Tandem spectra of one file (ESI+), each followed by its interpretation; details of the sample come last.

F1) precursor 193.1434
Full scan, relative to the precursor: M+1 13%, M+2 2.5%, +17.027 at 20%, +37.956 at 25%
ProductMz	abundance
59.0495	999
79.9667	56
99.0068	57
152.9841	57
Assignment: Ion formula C9H21O4+; adduct and structure open. Estimated probability 0.97. Retention 21.4 min. Energy setting: 35.
Fragment ions: m/z 59.0495 C3H7O+

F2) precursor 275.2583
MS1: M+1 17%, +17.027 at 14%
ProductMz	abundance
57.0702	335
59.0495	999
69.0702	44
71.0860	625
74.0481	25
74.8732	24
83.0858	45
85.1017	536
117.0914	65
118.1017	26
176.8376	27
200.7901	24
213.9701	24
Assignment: C16H35O3+; most likely C16H34O3 as [M+H]+. No structure assigned. Estimated probability 0.99. Retention 21.4 min. Energy setting: 35.
Fragment ions: m/z 57.0702 C4H9+ | m/z 59.0495 C3H7O+ | m/z 69.0702 C5H9+ | m/z 71.0860 C5H11+ | m/z 83.0858 C6H11+ | m/z 85.1017 C6H13+ | m/z 117.0914 C6H13O2+
Candidates for C16H34O3 [M+H]+, with the chance of each: 1-(1-decoxypropan-2-yloxy)propan-2-ol, CCCCCCCCCCOCC(C)OCC(C)O 0.11 | CC(C)CCCC(C)CCOCC(C)OCC(C)O (in silico) 0.08 | none of these 0.81

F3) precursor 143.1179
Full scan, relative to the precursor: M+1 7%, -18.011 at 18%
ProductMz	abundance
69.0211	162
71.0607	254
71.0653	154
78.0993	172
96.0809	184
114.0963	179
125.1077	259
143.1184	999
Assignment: Ion formula C7H15N2O+; adduct and structure open. Estimated probability 0.96. Retention 21.3 min. Energy setting: 35.
Fragment ions: m/z 71.0607 C3H7N2+ | m/z 96.0809 C6H10N+ | m/z 125.1077 C7H13N2+ | m/z 143.1184 C7H15N2O+ precursor
Candidates for C7H14N2O [M+H]+, with the chance of each: 2-(1,2-diazabicyclo[2.2.1]heptan-5-yl)ethanol, OCCC1CN2CC1CN2 0.13 | OCC1CNC12CCNC2 (in silico) 0.05 | none of these 0.82

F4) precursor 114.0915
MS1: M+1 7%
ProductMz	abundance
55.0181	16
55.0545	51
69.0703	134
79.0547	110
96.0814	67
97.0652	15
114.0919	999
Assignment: Ion formula C6H12NO+; adduct and structure open. Estimated probability 1.00. Retention 21.4 min. Energy setting: 35.
Fragment ions: m/z 55.0181 C3H3O+ | m/z 55.0545 C4H7+ | m/z 69.0703 C5H9+ | m/z 79.0547 C6H7+ | m/z 96.0814 C6H10N+ | m/z 97.0652 C6H9O+ | m/z 114.0919 C6H12NO+ precursor

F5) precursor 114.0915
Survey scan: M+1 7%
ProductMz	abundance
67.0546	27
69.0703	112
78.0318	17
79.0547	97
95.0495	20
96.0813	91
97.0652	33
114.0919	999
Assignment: Ion formula C6H12NO+; adduct and structure open. Estimated probability 1.00. Retention 21.3 min. Energy setting: 35.
Fragment ions: m/z 67.0546 C5H7+ | m/z 69.0703 C5H9+ | m/z 79.0547 C6H7+ | m/z 96.0813 C6H10N+ | m/z 97.0652 C6H9O+ | m/z 114.0919 C6H12NO+ precursor

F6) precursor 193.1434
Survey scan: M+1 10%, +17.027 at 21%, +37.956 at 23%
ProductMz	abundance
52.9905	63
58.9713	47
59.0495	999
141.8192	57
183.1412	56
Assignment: Ion formula C9H21O4+; adduct and structure open. Estimated probability 0.97. Retention 21.1 min. Energy setting: 35.
Fragment ions: m/z 59.0495 C3H7O+

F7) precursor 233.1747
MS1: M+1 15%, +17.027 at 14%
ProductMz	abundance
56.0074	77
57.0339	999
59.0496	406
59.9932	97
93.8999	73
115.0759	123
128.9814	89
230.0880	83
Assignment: Ion formula C12H25O4+; adduct and structure open. Estimated probability 0.98. Retention 21.1 min. Energy setting: 35.
Fragment ions: m/z 57.0339 C3H5O+ | m/z 59.0496 C3H7O+ | m/z 115.0759 C6H11O2+
Candidates, with the chance of each: C=CCOCC(C)OCC(C)OCC(C)O as [M+H]+ 0.05 | Tetrapropylene glycol, CC(O)COC(C)COC(C)COC(C)CO as [M+H-H2O]+ 0.05 | none of these 0.90

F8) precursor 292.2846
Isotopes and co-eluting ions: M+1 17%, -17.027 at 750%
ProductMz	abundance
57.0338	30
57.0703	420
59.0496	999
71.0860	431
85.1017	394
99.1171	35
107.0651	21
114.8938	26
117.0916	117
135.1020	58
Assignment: C16H38NO3+; most likely C16H34O3 as [M+NH4]+. No structure assigned. Estimated probability 0.95. Retention 21.2 min. Energy setting: 35.
Fragment ions: m/z 57.0703 C4H9+ | m/z 59.0496 C3H7O+ | m/z 71.0860 C5H11+ | m/z 85.1017 C6H13+ | m/z 117.0916 C6H13O2+ | m/z 135.1020 C6H15O3+

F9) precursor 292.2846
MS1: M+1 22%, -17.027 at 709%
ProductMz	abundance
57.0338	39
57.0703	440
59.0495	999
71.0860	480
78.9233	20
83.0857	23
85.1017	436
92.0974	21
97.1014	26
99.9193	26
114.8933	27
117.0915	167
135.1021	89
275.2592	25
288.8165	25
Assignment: C16H38NO3+; most likely C16H34O3 as [M+NH4]+. No structure assigned. Estimated probability 0.95. Retention 21.4 min. Energy setting: 35.
Fragment ions: m/z 57.0703 C4H9+ | m/z 59.0495 C3H7O+ | m/z 71.0860 C5H11+ | m/z 85.1017 C6H13+ | m/z 117.0915 C6H13O2+ | m/z 135.1021 C6H15O3+

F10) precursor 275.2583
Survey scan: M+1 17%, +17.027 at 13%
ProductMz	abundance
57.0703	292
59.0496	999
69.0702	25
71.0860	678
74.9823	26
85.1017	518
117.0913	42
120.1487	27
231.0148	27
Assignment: C16H35O3+; most likely C16H34O3 as [M+H]+. No structure assigned. Estimated probability 0.99. Retention 21.2 min. Energy setting: 35.
Fragment ions: m/z 57.0703 C4H9+ | m/z 59.0496 C3H7O+ | m/z 71.0860 C5H11+ | m/z 85.1017 C6H13+ | m/z 117.0913 C6H13O2+
Candidates for C16H34O3 [M+H]+, with the chance of each: 1-(1-decoxypropan-2-yloxy)propan-2-ol, CCCCCCCCCCOCC(C)OCC(C)O 0.11 | CC(C)CCCC(C)CCOCC(C)OCC(C)O (in silico) 0.08 | none of these 0.81

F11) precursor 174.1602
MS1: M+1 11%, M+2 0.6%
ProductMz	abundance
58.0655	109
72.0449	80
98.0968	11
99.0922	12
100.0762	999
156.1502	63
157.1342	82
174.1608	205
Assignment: Ion formula C8H20N3O+; adduct and structure open. Class: Carboxylic acids and derivatives. Estimated probability 1.00. Retention 21.2 min. Energy setting: 35.
Fragment ions: m/z 58.0655 C3H8N+ | m/z 72.0449 C3H6NO+ | m/z 100.0762 C5H10NO+ | m/z 156.1502 C8H18N3+ | m/z 157.1342 C8H17N2O+ | m/z 174.1608 C8H20N3O+ precursor

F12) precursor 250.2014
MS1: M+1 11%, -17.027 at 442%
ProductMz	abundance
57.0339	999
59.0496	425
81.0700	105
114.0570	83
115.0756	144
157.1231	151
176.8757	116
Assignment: Tentative composition C12H28NO4+. Estimated probability 0.67. Retention 21.2 min. Energy setting: 35.
Fragment ions: m/z 57.0339 C3H5O+ | m/z 59.0496 C3H7O+ | m/z 81.0700 C6H9+ | m/z 115.0756 C6H11O2+ | m/z 157.1231 C9H17O2+

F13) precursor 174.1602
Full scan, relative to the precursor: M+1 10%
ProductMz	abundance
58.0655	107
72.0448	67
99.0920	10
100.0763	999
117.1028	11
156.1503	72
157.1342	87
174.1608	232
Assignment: Ion formula C8H20N3O+; adduct and structure open. Estimated probability 1.00. Retention 21.3 min. Energy setting: 35.
Fragment ions: m/z 58.0655 C3H8N+ | m/z 72.0448 C3H6NO+ | m/z 100.0763 C5H10NO+ | m/z 156.1503 C8H18N3+ | m/z 157.1342 C8H17N2O+ | m/z 174.1608 C8H20N3O+ precursor

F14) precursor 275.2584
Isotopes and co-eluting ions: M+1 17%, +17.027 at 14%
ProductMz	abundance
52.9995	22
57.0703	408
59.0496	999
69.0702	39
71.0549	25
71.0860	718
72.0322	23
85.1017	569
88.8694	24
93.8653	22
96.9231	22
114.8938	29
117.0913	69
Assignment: C16H35O3+; most likely C16H34O3 as [M+H]+. No structure assigned. Estimated probability 0.99. Retention 21.3 min. Energy setting: 35.
Fragment ions: m/z 57.0703 C4H9+ | m/z 59.0496 C3H7O+ | m/z 71.0860 C5H11+ | m/z 85.1017 C6H13+ | m/z 117.0913 C6H13O2+
Candidates for C16H34O3 [M+H]+, with the chance of each: 1-(1-decoxypropan-2-yloxy)propan-2-ol, CCCCCCCCCCOCC(C)OCC(C)O 0.11 | CC(C)CCCC(C)CCOCC(C)OCC(C)O (in silico) 0.08 | none of these 0.81

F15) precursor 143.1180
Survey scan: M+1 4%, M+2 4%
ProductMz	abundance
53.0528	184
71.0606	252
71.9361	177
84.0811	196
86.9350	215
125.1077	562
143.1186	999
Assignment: Ion formula C7H15N2O+; adduct and structure open. Estimated probability 0.96. Retention 21.4 min. Energy setting: 35.
Fragment ions: m/z 71.0606 C3H7N2+ | m/z 84.0811 C5H10N+ | m/z 125.1077 C7H13N2+ | m/z 143.1186 C7H15N2O+ precursor
Candidates for C7H14N2O [M+H]+, with the chance of each: 3-(3-hydroxybutan-2-ylamino)propanenitrile, CC(O)C(C)NCCC#N 0.11 | N-(4-methyl-3,4,5,6-tetrahydro-2H-azepin-7-yl)hydroxylamine, CC1CCN=C(NO)CC1 0.04 | none of these 0.85

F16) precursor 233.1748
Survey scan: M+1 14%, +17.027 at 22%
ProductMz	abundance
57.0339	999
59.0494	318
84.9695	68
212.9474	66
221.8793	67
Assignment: Ion formula C12H25O4+; adduct and structure open. Estimated probability 0.92. Retention 21.4 min. Energy setting: 35.
Fragment ions: m/z 57.0339 C3H5O+ | m/z 59.0494 C3H7O+
Candidates, with the chance of each: CC=COC(C)COCC(C)OCC(C)O as [M+H]+ (in silico) 0.06 | Tetrapropylene glycol, CC(O)COC(C)COC(C)COC(C)CO as [M+H-H2O]+ 0.05 | none of these 0.89

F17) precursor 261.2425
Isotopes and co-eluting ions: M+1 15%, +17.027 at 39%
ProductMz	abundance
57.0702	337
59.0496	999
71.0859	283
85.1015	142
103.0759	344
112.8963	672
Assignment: C15H33O3+; most likely C15H32O3 as [M+H]+. No structure assigned. Class: Organooxygen compounds. Estimated probability 0.97. Retention 21.2 min. Energy setting: 35.
Fragment ions: m/z 57.0702 C4H9+ | m/z 59.0496 C3H7O+ | m/z 71.0859 C5H11+ | m/z 85.1015 C6H13+ | m/z 103.0759 C5H11O2+
Candidates for C15H32O3 [M+H]+, with the chance of each: 1-[2-(2-methoxyethoxy)ethoxy]decane, CCCCCCCCCCOCCOCCOC 0.45 | none of these 0.55

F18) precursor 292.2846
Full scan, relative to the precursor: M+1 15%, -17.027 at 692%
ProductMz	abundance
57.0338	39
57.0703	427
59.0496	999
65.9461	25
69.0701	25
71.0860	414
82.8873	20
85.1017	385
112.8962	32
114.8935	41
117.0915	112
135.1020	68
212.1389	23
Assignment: C16H38NO3+; most likely C16H34O3 as [M+NH4]+. No structure assigned. Estimated probability 0.95. Retention 21.3 min. Energy setting: 35.
Fragment ions: m/z 57.0703 C4H9+ | m/z 59.0496 C3H7O+ | m/z 71.0860 C5H11+ | m/z 85.1017 C6H13+ | m/z 117.0915 C6H13O2+ | m/z 135.1020 C6H15O3+

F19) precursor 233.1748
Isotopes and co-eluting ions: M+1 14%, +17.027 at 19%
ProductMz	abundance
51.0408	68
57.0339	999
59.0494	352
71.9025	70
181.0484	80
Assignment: Ion formula C12H25O4+; adduct and structure open. Estimated probability 0.97. Retention 21.3 min. Energy setting: 35.
Fragment ions: m/z 57.0339 C3H5O+ | m/z 59.0494 C3H7O+
Candidates, with the chance of each: Tetrapropylene glycol, CC(O)COC(C)COC(C)COC(C)CO as [M+H-H2O]+ 0.07 | 3-[3-(3-prop-2-enoxypropoxy)propoxy]propan-1-ol, C=CCOCCCOCCCOCCCO as [M+H]+ 0.06 | CC=COC(C)COCC(C)OCC(C)O as [M+H]+ (in silico) 0.04 | CC(O)COC(C)COCC(C)OCC(C)O as [M+H-H2O]+ 0.03 | none of these 0.80

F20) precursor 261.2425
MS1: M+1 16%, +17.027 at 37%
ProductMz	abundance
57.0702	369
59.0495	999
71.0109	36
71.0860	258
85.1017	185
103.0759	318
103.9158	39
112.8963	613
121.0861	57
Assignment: C15H33O3+; most likely C15H32O3 as [M+H]+. No structure assigned. Class: Organooxygen compounds. Estimated probability 0.97. Retention 21.4 min. Energy setting: 35.
Fragment ions: m/z 57.0702 C4H9+ | m/z 59.0495 C3H7O+ | m/z 71.0860 C5H11+ | m/z 85.1017 C6H13+ | m/z 103.0759 C5H11O2+ | m/z 121.0861 C5H13O3+
Candidates for C15H32O3 [M+H]+, with the chance of each: 1-[2-(2-methoxyethoxy)ethoxy]decane, CCCCCCCCCCOCCOCCOC 0.45 | none of these 0.55

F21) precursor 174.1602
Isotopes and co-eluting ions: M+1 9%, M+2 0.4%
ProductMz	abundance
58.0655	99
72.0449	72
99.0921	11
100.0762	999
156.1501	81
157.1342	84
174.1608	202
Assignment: Ion formula C8H20N3O+; adduct and structure open. Class: Carboxylic acids and derivatives. Estimated probability 1.00. Retention 21.4 min. Energy setting: 35.
Fragment ions: m/z 58.0655 C3H8N+ | m/z 72.0449 C3H6NO+ | m/z 100.0762 C5H10NO+ | m/z 156.1501 C8H18N3+ | m/z 157.1342 C8H17N2O+ | m/z 174.1608 C8H20N3O+ precursor

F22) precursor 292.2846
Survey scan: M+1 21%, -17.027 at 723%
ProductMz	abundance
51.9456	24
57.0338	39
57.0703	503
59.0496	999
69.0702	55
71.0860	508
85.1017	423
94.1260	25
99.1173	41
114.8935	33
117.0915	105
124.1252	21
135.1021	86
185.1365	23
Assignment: C16H38NO3+; most likely C16H34O3 as [M+NH4]+. No structure assigned. Estimated probability 0.95. Retention 21.1 min. Energy setting: 35.
Fragment ions: m/z 57.0703 C4H9+ | m/z 59.0496 C3H7O+ | m/z 69.0702 C5H9+ | m/z 71.0860 C5H11+ | m/z 85.1017 C6H13+ | m/z 99.1173 C7H15+ | m/z 117.0915 C6H13O2+ | m/z 135.1021 C6H15O3+

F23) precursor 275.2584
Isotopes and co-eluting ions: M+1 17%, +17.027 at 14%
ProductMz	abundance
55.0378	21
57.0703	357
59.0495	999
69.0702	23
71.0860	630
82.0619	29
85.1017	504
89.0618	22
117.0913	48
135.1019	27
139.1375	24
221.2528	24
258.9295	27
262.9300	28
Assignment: C16H35O3+; most likely C16H34O3 as [M+H]+. No structure assigned. Estimated probability 0.99. Retention 21.5 min. Energy setting: 35.
Fragment ions: m/z 57.0703 C4H9+ | m/z 59.0495 C3H7O+ | m/z 71.0860 C5H11+ | m/z 85.1017 C6H13+ | m/z 117.0913 C6H13O2+
Candidates for C16H34O3 [M+H]+, with the chance of each: 1-(1-decoxypropan-2-yloxy)propan-2-ol, CCCCCCCCCCOCC(C)OCC(C)O 0.11 | CC(C)CCCC(C)CCOCC(C)OCC(C)O (in silico) 0.08 | none of these 0.81

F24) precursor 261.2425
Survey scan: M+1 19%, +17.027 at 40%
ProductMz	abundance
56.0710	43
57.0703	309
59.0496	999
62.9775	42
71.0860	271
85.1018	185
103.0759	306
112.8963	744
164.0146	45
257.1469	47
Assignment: C15H33O3+; most likely C15H32O3 as [M+H]+. No structure assigned. Class: Organooxygen compounds. Estimated probability 0.97. Retention 21.3 min. Energy setting: 35.
Fragment ions: m/z 57.0703 C4H9+ | m/z 59.0496 C3H7O+ | m/z 71.0860 C5H11+ | m/z 85.1018 C6H13+ | m/z 103.0759 C5H11O2+
Candidates for C15H32O3 [M+H]+, with the chance of each: 1-[2-(2-methoxyethoxy)ethoxy]decane, CCCCCCCCCCOCCOCCOC 0.45 | none of these 0.55

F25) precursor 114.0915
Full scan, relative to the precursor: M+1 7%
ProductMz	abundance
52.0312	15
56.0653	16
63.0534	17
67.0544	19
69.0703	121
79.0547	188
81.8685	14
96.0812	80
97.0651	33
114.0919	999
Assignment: Ion formula C6H12NO+; adduct and structure open. Estimated probability 1.00. Retention 21.2 min. Energy setting: 35.
Fragment ions: m/z 67.0544 C5H7+ | m/z 69.0703 C5H9+ | m/z 79.0547 C6H7+ | m/z 96.0812 C6H10N+ | m/z 97.0651 C6H9O+ | m/z 114.0919 C6H12NO+ precursor

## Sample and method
Species: Vibrio cholerae
Mass spectrometer: Thermo Fusion Orbitrap
Run details: strain: N16961 background; material: bacterial cells; method: hilic pos; sample source: Bacterial origin; factor: mutanat
Dataset: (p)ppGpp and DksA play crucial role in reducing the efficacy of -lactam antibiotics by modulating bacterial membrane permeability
